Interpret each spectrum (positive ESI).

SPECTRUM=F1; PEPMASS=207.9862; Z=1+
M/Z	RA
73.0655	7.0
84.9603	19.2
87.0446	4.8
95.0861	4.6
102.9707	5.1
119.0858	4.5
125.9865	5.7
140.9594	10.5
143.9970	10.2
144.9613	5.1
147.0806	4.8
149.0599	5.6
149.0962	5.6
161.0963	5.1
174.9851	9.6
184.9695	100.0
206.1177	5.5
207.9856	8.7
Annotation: No annotation. Retention 16.3 min.

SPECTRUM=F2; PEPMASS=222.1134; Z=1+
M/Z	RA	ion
58.0659	24.9	C3H8N+
90.9772	16.8
91.0548	8.2	C7H7+
93.0705	9.2	C7H9+
119.0494	27.0	C8H7O+
121.0650	8.2	C8H9O+
135.0442	6.4	C8H7O2+ (C4H9NO lost)
141.9588	8.2
149.0235	85.5	C8H5O3+ (C4H11N lost)
155.9750	8.4
159.9692	5.3
163.0391	8.5	C9H7O3+ (C3H9N lost)
165.0548	18.1	C9H9O3+ (C3H7N lost)
177.0548	31.5	C10H9O3+ (C2H7N lost)
177.9566	5.8
178.1228	38.6	C11H16NO+ (CO2 lost)
200.9725	12.7
222.1126	100.0	C12H16NO3+ (precursor)
Annotation: Composition C12H16NO3+; not identified further. Retention 16.4 min.
Ranked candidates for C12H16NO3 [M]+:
- 0.10 C[N+](C)(C)CC(=O)c1ccc(C(=O)O)cc1 (in silico)
- 0.03 [2-(1,3-benzodioxol-5-yl)-2-oxoethyl]-trimethylazanium, C[N+](C)(C)CC(=O)c1ccc2c(c1)OCO2
- 0.87 none of these

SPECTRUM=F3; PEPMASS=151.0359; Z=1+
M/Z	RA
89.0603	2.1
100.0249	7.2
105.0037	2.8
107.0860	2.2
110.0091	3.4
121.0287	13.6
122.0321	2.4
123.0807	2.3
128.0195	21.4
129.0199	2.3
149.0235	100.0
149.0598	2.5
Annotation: No confident match or formula. Retention 16.4 min.

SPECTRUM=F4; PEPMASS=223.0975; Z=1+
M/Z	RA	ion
58.0659	24.9
91.0548	7.1	C7H7+
93.0704	16.2	C7H9+
113.9641	8.6
119.0495	23.7	C8H7O+
121.0651	15.2	C8H9O+
141.9588	11.2
149.0235	100.0	C8H5O3+ (C4H10O lost)
150.0268	7.9
155.9749	9.2
159.9693	7.8
163.0391	8.4	C9H7O3+ (C3H8O lost)
165.0548	36.6	C9H9O3+ (C3H6O lost)
177.0548	33.8	C10H9O3+ (C2H6O lost)
177.9567	6.2
178.1228	30.3
200.9725	13.5
223.0969	7.3	C12H15O4+ (precursor)
Annotation: Ion C12H15O4+, likely [M+H]+ of C12H14O4; structure open. Retention 16.4 min.

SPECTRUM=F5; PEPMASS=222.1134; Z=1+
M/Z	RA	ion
58.0659	24.8	C3H8N+
90.9772	15.4
91.0548	6.5	C7H7+
93.0704	8.6	C7H9+
113.9640	4.9
119.0494	27.7	C8H7O+
121.0651	8.5	C8H9O+
135.0442	7.1	C8H7O2+ (C4H9NO lost)
141.9587	8.3
149.0235	92.0	C8H5O3+ (C4H11N lost)
155.9748	6.9
163.0390	9.8	C9H7O3+ (C3H9N lost)
165.0548	17.6	C9H9O3+ (C3H7N lost)
177.0548	32.0	C10H9O3+ (C2H7N lost)
177.9566	5.7
178.1228	38.1	C11H16NO+ (CO2 lost)
200.9725	13.3
222.1126	100.0	C12H16NO3+ (precursor)
Annotation: Composition C12H16NO3+; not identified further. Retention 16.5 min.
Ranked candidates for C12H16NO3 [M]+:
- 0.10 C[N+](C)(C)CC(=O)c1ccc(C(=O)O)cc1 (in silico)
- 0.03 [2-(1,3-benzodioxol-5-yl)-2-oxoethyl]-trimethylazanium, C[N+](C)(C)CC(=O)c1ccc2c(c1)OCO2
- 0.87 none of these

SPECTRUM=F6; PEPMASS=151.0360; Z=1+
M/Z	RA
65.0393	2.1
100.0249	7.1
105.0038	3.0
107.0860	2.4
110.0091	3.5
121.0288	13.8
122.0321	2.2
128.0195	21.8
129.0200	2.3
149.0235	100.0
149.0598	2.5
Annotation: Unknown. Retention 16.5 min.

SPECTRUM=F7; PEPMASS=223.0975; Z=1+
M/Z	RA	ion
58.0659	28.5
91.0547	7.0	C7H7+
93.0704	17.8	C7H9+
119.0494	28.1	C8H7O+
121.0651	16.5	C8H9O+
135.0442	7.1	C8H7O2+ (C4H8O2 lost)
141.9587	10.8
149.0235	100.0	C8H5O3+ (C4H10O lost)
150.0268	7.6
155.9747	12.0
159.9692	7.2
163.0390	10.2	C9H7O3+ (C3H8O lost)
165.0547	37.4	C9H9O3+ (C3H6O lost)
177.0548	37.7	C10H9O3+ (C2H6O lost)
177.9565	8.3
178.1228	31.6
200.9725	14.6
223.0969	7.5	C12H15O4+ (precursor)
Annotation: Ion C12H15O4+, likely [M+H]+ of C12H14O4; structure open. Retention 16.5 min.

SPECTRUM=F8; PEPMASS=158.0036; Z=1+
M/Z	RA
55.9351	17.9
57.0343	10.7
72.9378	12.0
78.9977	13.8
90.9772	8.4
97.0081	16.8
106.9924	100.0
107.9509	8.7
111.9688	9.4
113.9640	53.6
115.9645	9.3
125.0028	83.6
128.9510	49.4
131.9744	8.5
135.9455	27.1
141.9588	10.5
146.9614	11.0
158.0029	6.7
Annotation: No annotation. Retention 16.6 min.

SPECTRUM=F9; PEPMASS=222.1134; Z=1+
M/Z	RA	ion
58.0659	23.5	C3H8N+
90.9772	15.8
91.0548	6.2	C7H7+
93.0704	8.5	C7H9+
113.9640	5.8
119.0494	27.1	C8H7O+
121.0651	9.1	C8H9O+
141.9588	7.9
149.0235	100.0	C8H5O3+ (C4H11N lost)
150.0267	5.3
155.9747	8.4
163.0390	10.1	C9H7O3+ (C3H9N lost)
165.0548	18.6	C9H9O3+ (C3H7N lost)
177.0547	33.7	C10H9O3+ (C2H7N lost)
177.9565	5.6
178.1228	33.8	C11H16NO+ (CO2 lost)
200.9725	12.0
222.1126	96.8	C12H16NO3+ (precursor)
Annotation: Composition C12H16NO3+; not identified further. Retention 16.6 min.
Ranked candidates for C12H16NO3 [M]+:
- 0.10 C[N+](C)(C)CC(=O)c1ccc(C(=O)O)cc1 (in silico)
- 0.03 [2-(1,3-benzodioxol-5-yl)-2-oxoethyl]-trimethylazanium, C[N+](C)(C)CC(=O)c1ccc2c(c1)OCO2
- 0.87 none of these

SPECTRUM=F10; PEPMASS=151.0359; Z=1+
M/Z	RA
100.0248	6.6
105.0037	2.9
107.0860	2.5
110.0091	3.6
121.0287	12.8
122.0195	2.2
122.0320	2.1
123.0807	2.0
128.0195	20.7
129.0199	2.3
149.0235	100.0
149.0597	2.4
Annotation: Unassigned. Retention 16.6 min.

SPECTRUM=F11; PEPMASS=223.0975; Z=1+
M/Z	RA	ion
58.0659	24.9
91.0548	6.9	C7H7+
93.0704	16.7	C7H9+
113.9641	6.9
119.0495	26.5	C8H7O+
121.0651	14.5	C8H9O+
141.9587	10.8
149.0235	100.0	C8H5O3+ (C4H10O lost)
150.0269	8.0
155.9748	9.3
159.9694	6.6
163.0391	7.6	C9H7O3+ (C3H8O lost)
165.0548	33.3	C9H9O3+ (C3H6O lost)
177.0548	31.4	C10H9O3+ (C2H6O lost)
177.9565	6.8
178.1228	32.7
200.9725	14.1
223.0971	6.5	C12H15O4+ (precursor)
Annotation: Ion C12H15O4+, likely [M+H]+ of C12H14O4; structure open. Retention 16.6 min.

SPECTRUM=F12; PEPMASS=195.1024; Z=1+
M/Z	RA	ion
58.0659	26.3
73.0291	21.4	C3H5O2+
89.0603	74.8
107.0860	21.8	C8H11+ (C3H4O3 lost)
113.9640	47.4
131.9509	17.6
133.0861	25.5
135.0442	100.0	C8H7O2+ (C3H8O lost)
135.0806	24.5	C9H11O+ (C2H4O2 lost)
135.1170	22.3
149.0599	19.4	C9H9O2+ (C2H6O lost)
149.0963	17.8	C10H13O+ (CH2O2 lost)
149.9617	30.7
163.0754	30.1	C10H11O2+ (CH4O lost)
172.9776	38.5
177.0912	33.7	C11H13O2+ (H2O lost)
179.1068	23.3
195.1014	56.0	C11H15O3+ (precursor)
Annotation: Composition C11H15O3+; not identified further. Retention 16.6 min.

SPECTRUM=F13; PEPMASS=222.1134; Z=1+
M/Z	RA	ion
58.0658	22.7	C3H8N+
90.9772	16.6
91.0547	7.5	C7H7+
93.0704	8.9	C7H9+
113.9640	5.7
119.0494	28.1	C8H7O+
121.0650	8.6	C8H9O+
135.0440	6.4	C8H7O2+ (C4H9NO lost)
141.9587	8.4
149.0234	100.0	C8H5O3+ (C4H11N lost)
155.9747	6.9
163.0390	8.7	C9H7O3+ (C3H9N lost)
165.0547	17.8	C9H9O3+ (C3H7N lost)
177.0547	36.3	C10H9O3+ (C2H7N lost)
177.9564	5.6
178.1227	33.3	C11H16NO+ (CO2 lost)
200.9725	12.2
222.1125	98.2	C12H16NO3+ (precursor)
Annotation: Composition C12H16NO3+; not identified further. Retention 16.7 min.
Ranked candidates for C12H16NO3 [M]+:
- 0.10 C[N+](C)(C)CC(=O)c1ccc(C(=O)O)cc1 (in silico)
- 0.03 [2-(1,3-benzodioxol-5-yl)-2-oxoethyl]-trimethylazanium, C[N+](C)(C)CC(=O)c1ccc2c(c1)OCO2
- 0.87 none of these

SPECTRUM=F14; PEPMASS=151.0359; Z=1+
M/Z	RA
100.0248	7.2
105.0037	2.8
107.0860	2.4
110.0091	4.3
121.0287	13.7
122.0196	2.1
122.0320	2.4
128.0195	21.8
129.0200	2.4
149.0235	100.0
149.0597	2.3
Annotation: No confident match or formula. Retention 16.7 min.

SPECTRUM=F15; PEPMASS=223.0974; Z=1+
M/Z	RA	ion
58.0658	27.9
93.0704	17.7	C7H9+
113.9640	7.6
119.0494	25.5	C8H7O+
121.0651	14.7	C8H9O+
135.0442	6.6	C8H7O2+ (C4H8O2 lost)
141.9587	12.5
149.0234	100.0	C8H5O3+ (C4H10O lost)
150.0268	9.0
155.9747	11.2
159.9692	6.3
163.0390	8.3	C9H7O3+ (C3H8O lost)
165.0547	37.2	C9H9O3+ (C3H6O lost)
177.0547	34.4	C10H9O3+ (C2H6O lost)
177.9564	8.0
178.1228	33.3
200.9725	14.6
223.0966	6.9	C12H15O4+ (precursor)
Annotation: Ion C12H15O4+, likely [M+H]+ of C12H14O4; structure open. Retention 16.7 min.

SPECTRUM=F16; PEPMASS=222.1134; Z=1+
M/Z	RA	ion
58.0659	22.7	C3H8N+
90.9772	16.4
91.0547	7.2	C7H7+
93.0704	8.4	C7H9+
113.9640	6.0
119.0495	26.4	C8H7O+
121.0651	9.2	C8H9O+
135.0442	6.8	C8H7O2+ (C4H9NO lost)
141.9587	6.8
149.0235	93.8	C8H5O3+ (C4H11N lost)
155.9749	8.1
163.0391	9.7	C9H7O3+ (C3H9N lost)
165.0547	18.7	C9H9O3+ (C3H7N lost)
177.0548	32.7	C10H9O3+ (C2H7N lost)
177.9565	5.2
178.1228	36.8	C11H16NO+ (CO2 lost)
200.9725	12.5
222.1126	100.0	C12H16NO3+ (precursor)
Annotation: Composition C12H16NO3+; not identified further. Retention 16.8 min.
Ranked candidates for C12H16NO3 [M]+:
- 0.10 C[N+](C)(C)CC(=O)c1ccc(C(=O)O)cc1 (in silico)
- 0.03 [2-(1,3-benzodioxol-5-yl)-2-oxoethyl]-trimethylazanium, C[N+](C)(C)CC(=O)c1ccc2c(c1)OCO2
- 0.87 none of these

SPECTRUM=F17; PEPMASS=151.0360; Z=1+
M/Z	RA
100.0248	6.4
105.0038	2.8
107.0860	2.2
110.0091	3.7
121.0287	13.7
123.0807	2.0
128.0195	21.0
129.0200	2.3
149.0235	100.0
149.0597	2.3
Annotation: Unknown. Retention 16.8 min.

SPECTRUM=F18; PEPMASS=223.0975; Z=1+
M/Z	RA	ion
58.0659	24.0
91.0549	7.2	C7H7+
93.0704	17.2	C7H9+
113.9640	7.5
119.0495	27.1	C8H7O+
121.0651	14.8	C8H9O+
135.0442	6.3	C8H7O2+ (C4H8O2 lost)
141.9588	11.9
149.0235	100.0	C8H5O3+ (C4H10O lost)
150.0268	7.8
155.9749	8.9
163.0391	9.7	C9H7O3+ (C3H8O lost)
165.0548	38.7	C9H9O3+ (C3H6O lost)
177.0548	37.6	C10H9O3+ (C2H6O lost)
177.9567	6.4
178.1228	33.7
200.9726	14.8
223.0974	6.5	C12H15O4+ (precursor)
Annotation: Ion C12H15O4+, likely [M+H]+ of C12H14O4; structure open. Retention 16.8 min.

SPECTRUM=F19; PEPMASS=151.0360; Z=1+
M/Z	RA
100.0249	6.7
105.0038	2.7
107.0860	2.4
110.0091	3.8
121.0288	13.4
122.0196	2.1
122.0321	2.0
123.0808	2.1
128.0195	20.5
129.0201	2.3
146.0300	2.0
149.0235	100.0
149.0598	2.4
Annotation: Not annotated. Retention 16.9 min.

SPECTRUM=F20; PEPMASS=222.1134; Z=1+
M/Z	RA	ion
58.0659	23.3	C3H8N+
90.9773	15.9
91.0548	6.0	C7H7+
93.0704	9.1	C7H9+
113.9641	5.8
119.0495	26.0	C8H7O+
121.0651	8.0	C8H9O+
135.0442	6.3	C8H7O2+ (C4H9NO lost)
141.9588	8.3
149.0235	100.0	C8H5O3+ (C4H11N lost)
155.9748	6.8
163.0391	10.1	C9H7O3+ (C3H9N lost)
165.0548	18.5	C9H9O3+ (C3H7N lost)
177.0549	30.8	C10H9O3+ (C2H7N lost)
177.9568	4.7
178.1229	35.2	C11H16NO+ (CO2 lost)
200.9726	11.2
222.1127	96.1	C12H16NO3+ (precursor)
Annotation: Composition C12H16NO3+; not identified further. Retention 16.9 min.
Ranked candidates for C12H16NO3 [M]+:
- 0.10 C[N+](C)(C)CC(=O)c1ccc(C(=O)O)cc1 (in silico)
- 0.03 [2-(1,3-benzodioxol-5-yl)-2-oxoethyl]-trimethylazanium, C[N+](C)(C)CC(=O)c1ccc2c(c1)OCO2
- 0.87 none of these

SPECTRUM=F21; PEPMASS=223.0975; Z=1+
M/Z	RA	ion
58.0659	25.7
60.0815	6.4
91.0548	9.7	C7H7+
93.0705	19.8	C7H9+
113.9641	8.5
119.0495	28.3	C8H7O+
121.0651	16.4	C8H9O+
141.9588	10.5
149.0235	100.0	C8H5O3+ (C4H10O lost)
150.0268	8.9
155.9749	11.3
163.0391	9.0	C9H7O3+ (C3H8O lost)
165.0548	42.3	C9H9O3+ (C3H6O lost)
177.0549	35.9	C10H9O3+ (C2H6O lost)
177.9566	8.5
178.1229	35.3
200.9727	14.0
223.0971	7.5	C12H15O4+ (precursor)
Annotation: Ion C12H15O4+, likely [M+H]+ of C12H14O4; structure open. Retention 16.9 min.

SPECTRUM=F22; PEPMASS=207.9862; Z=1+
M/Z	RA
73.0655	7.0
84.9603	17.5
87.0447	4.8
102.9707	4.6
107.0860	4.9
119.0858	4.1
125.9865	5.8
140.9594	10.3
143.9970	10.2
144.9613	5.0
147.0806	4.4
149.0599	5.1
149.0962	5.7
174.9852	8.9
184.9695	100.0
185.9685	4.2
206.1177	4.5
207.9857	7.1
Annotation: Not annotated. Retention 16.9 min.

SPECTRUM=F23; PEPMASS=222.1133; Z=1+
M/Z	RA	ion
58.0659	22.3	C3H8N+
90.9772	15.6
91.0548	6.2	C7H7+
93.0704	7.8	C7H9+
113.9641	5.1
119.0494	27.3	C8H7O+
121.0651	7.4	C8H9O+
135.0442	6.0	C8H7O2+ (C4H9NO lost)
141.9587	6.7
149.0235	87.9	C8H5O3+ (C4H11N lost)
155.9747	7.5
163.0391	10.6	C9H7O3+ (C3H9N lost)
165.0547	16.3	C9H9O3+ (C3H7N lost)
177.0548	28.7	C10H9O3+ (C2H7N lost)
177.9566	5.1
178.1228	35.4	C11H16NO+ (CO2 lost)
200.9724	9.8
222.1126	100.0	C12H16NO3+ (precursor)
Annotation: Composition C12H16NO3+; not identified further. Retention 17.0 min.
Ranked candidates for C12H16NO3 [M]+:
- 0.10 C[N+](C)(C)CC(=O)c1ccc(C(=O)O)cc1 (in silico)
- 0.03 [2-(1,3-benzodioxol-5-yl)-2-oxoethyl]-trimethylazanium, C[N+](C)(C)CC(=O)c1ccc2c(c1)OCO2
- 0.87 none of these

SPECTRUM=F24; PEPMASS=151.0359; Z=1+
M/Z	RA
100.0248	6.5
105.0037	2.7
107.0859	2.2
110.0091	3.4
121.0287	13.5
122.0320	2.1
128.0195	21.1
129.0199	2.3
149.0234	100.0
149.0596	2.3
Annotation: Unknown. Retention 17.0 min.

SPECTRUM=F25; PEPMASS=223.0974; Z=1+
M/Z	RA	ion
58.0658	24.9
60.0815	6.1
91.0547	8.2	C7H7+
93.0704	17.7	C7H9+
113.9640	8.1
119.0494	28.3	C8H7O+
121.0650	15.4	C8H9O+
141.9587	10.3
149.0234	100.0	C8H5O3+ (C4H10O lost)
150.0267	7.8
155.9748	9.3
159.9691	6.4
163.0391	8.5	C9H7O3+ (C3H8O lost)
165.0547	36.7	C9H9O3+ (C3H6O lost)
177.0547	38.2	C10H9O3+ (C2H6O lost)
177.9565	6.5
178.1227	32.7
200.9724	15.0
Annotation: Ion C12H15O4+, likely [M+H]+ of C12H14O4; structure open. Retention 17.0 min.

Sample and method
Listed for the study as a whole: Synechococcus, environmental samples
MS platform: Q Exactive HF-X
Preparation in this study: Solid-phase extracted (PPL) marine DOM samples; LC-MS/MS on Q Exactive HF-X, positive ionisation, MS2 acquisition.
Study design: Interlaboratory comparison of LC-MS analysis of marine dissolved organic matter and algal extracts. Runs are replicate injections of DOM samples and blanks from one lab in positive mode.
Sample metadata: method: positive mode, MS2, Q Exactive HF-X
Study: DOM Interlab-LCMS 2021 - lab 18
Tags: DOM, Interlab LCMS
